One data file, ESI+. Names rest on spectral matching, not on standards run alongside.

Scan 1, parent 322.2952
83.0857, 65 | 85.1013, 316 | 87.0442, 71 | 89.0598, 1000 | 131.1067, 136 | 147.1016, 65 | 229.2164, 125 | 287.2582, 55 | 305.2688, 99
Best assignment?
C17H40NO4+; most likely C17H36O4 as [M+NH4]+. No structure assigned. Likely class: Organooxygen compounds. Confidence 0.99. tR 642 s.
Assigned peaks: m/z 305.2688 C17H37O4+; m/z 287.2582 C17H35O3+; m/z 229.2164 C14H29O2+; m/z 147.1016 C7H15O3+; m/z 131.1067 C7H15O2+; m/z 87.0442 C4H7O2+; m/z 85.1013 C6H13+; m/z 83.0857 C6H11+
Ranked candidates for C17H36O4 [M+NH4]+: CCCCCCCCCCOCCOCCOCC(C)O (in silico) (16%); something else (84%)

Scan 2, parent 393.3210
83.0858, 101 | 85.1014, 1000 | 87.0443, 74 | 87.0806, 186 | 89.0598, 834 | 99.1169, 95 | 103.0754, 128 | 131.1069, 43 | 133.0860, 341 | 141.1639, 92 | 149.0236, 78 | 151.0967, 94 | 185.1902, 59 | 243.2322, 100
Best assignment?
C21H45O6+; most likely C21H44O6 as [M+H]+. No structure assigned. Likely class: Organooxygen compounds. Confidence 0.99. tR 641 s.
Assigned peaks: m/z 243.2322 C15H31O2+; m/z 185.1902 C12H25O+; m/z 151.0967 C6H15O4+; m/z 141.1639 C10H21+; m/z 131.1069 C7H15O2+; m/z 103.0754 C5H11O2+; m/z 99.1169 C7H15+; m/z 87.0806 C5H11O+; m/z 87.0443 C4H7O2+; m/z 85.1014 C6H13+; m/z 83.0858 C6H11+

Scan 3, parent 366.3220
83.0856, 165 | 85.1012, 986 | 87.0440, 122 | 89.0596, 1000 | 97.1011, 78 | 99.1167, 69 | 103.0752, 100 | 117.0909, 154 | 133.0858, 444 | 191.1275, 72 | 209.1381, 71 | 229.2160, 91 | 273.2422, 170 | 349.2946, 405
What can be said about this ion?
C19H44NO5+; most likely C19H40O5 as [M+NH4]+. No structure assigned. Likely class: Organooxygen compounds. Confidence 0.99. tR 640 s.
Assigned peaks: m/z 349.2946 C19H41O5+; m/z 273.2422 C16H33O3+; m/z 209.1381 C9H21O5+; m/z 191.1275 C9H19O4+; m/z 117.0909 C6H13O2+; m/z 103.0752 C5H11O2+; m/z 99.1167 C7H15+; m/z 97.1011 C7H13+; m/z 87.0440 C4H7O2+; m/z 85.1012 C6H13+; m/z 83.0856 C6H11+

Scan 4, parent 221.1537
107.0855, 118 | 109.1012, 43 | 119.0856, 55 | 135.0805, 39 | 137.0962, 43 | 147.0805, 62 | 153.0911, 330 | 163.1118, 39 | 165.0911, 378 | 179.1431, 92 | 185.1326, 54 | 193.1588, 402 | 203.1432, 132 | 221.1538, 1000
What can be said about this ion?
Ion formula C14H21O2+; adduct and structure open. Confidence 1.00. tR 635 s.
Assigned peaks: m/z 221.1538 C14H21O2+ (precursor); m/z 203.1432 C14H19O+; m/z 193.1588 C13H21O+; m/z 185.1326 C14H17+; m/z 179.1431 C12H19O+; m/z 165.0911 C10H13O2+; m/z 163.1118 C11H15O+; m/z 153.0911 C9H13O2+; m/z 147.0805 C10H11O+; m/z 137.0962 C9H13O+; m/z 135.0805 C9H11O+; m/z 119.0856 C9H11+; m/z 109.1012 C8H13+; m/z 107.0855 C8H11+

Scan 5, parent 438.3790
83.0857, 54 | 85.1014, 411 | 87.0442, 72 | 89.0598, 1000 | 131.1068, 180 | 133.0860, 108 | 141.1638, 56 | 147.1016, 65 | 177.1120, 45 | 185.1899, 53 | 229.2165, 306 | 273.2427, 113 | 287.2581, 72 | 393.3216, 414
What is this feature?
C23H52NO6+; most likely C23H48O6 as [M+NH4]+. No structure assigned. Likely class: Organooxygen compounds. Confidence 0.99. tR 640 s.
Assigned peaks: m/z 393.3216 C21H45O6+; m/z 229.2165 C14H29O2+; m/z 185.1899 C12H25O+; m/z 147.1016 C7H15O3+; m/z 141.1638 C10H21+; m/z 131.1068 C7H15O2+; m/z 87.0442 C4H7O2+; m/z 85.1014 C6H13+; m/z 83.0857 C6H11+

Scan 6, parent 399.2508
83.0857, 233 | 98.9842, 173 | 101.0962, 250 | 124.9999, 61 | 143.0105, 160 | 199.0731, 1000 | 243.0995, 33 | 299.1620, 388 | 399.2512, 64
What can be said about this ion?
[M+H]+, C18H39O7P, C(COCCCC)OP(=O)(OCCOCCCC)OCCOCCCC, Tri(butoxyethyl)phosphate [level 2]. (Organic acids and derivatives > Organic phosphoric acids and derivatives). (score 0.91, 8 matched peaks). tR 631 s.
Assigned peaks: m/z 399.2512 C18H40O7P+ (precursor); m/z 299.1620 C12H28O6P+ (piece *OP(=O)(OCCOCCCC)OCCOCCCC); m/z 243.0995 C8H20O6P+; m/z 199.0731 C6H16O5P+; m/z 143.0105 C2H8O5P+; m/z 124.9999 C2H6O4P+; m/z 101.0962 C6H13O+ (piece *CCOCCCC); m/z 98.9842 H4O4P+; m/z 83.0857 C6H11+

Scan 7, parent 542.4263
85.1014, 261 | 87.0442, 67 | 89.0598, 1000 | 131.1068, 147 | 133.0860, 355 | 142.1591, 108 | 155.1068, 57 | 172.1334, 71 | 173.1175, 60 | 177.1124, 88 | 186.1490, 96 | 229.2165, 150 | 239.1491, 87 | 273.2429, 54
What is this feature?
C27H60NO9+; most likely C27H56O9 as [M+NH4]+. No structure assigned. Likely class: Organooxygen compounds. Confidence 0.96. tR 637 s.
Assigned peaks: m/z 273.2429 C16H33O3+; m/z 239.1491 C10H23O6+; m/z 229.2165 C14H29O2+; m/z 186.1490 C10H20NO2+; m/z 177.1124 C8H17O4+; m/z 173.1175 C9H17O3+; m/z 172.1334 C9H18NO2+; m/z 155.1068 C9H15O2+; m/z 133.0860 C6H13O3+; m/z 131.1068 C7H15O2+; m/z 89.0598 C4H9O2+; m/z 87.0442 C4H7O2+; m/z 85.1014 C6H13+

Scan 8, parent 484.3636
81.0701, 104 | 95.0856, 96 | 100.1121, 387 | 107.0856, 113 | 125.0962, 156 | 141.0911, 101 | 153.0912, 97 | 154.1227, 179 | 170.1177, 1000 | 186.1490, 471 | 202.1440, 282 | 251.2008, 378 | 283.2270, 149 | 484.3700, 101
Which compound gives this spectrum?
Ion formula C27H50NO6+; adduct and structure open. Confidence 0.99. tR 634 s.
Assigned peaks: m/z 283.2270 C17H31O3+; m/z 251.2008 C16H27O2+; m/z 202.1440 C10H20NO3+; m/z 186.1490 C10H20NO2+; m/z 170.1177 C9H16NO2+; m/z 154.1227 C9H16NO+; m/z 153.0912 C9H13O2+; m/z 141.0911 C8H13O2+; m/z 125.0962 C8H13O+; m/z 107.0856 C8H11+; m/z 100.1121 C6H14N+; m/z 95.0856 C7H11+; m/z 81.0701 C6H9+

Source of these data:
Source given for the study: environmental samples
Instrument: Q Exactive
Study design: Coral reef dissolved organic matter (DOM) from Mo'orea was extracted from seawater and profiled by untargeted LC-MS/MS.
Method: Q Exactive LC-MS/MS, PPL extract
Material: seawater DOM (PPL extract)
Setting: coral reef, Mo'orea
Data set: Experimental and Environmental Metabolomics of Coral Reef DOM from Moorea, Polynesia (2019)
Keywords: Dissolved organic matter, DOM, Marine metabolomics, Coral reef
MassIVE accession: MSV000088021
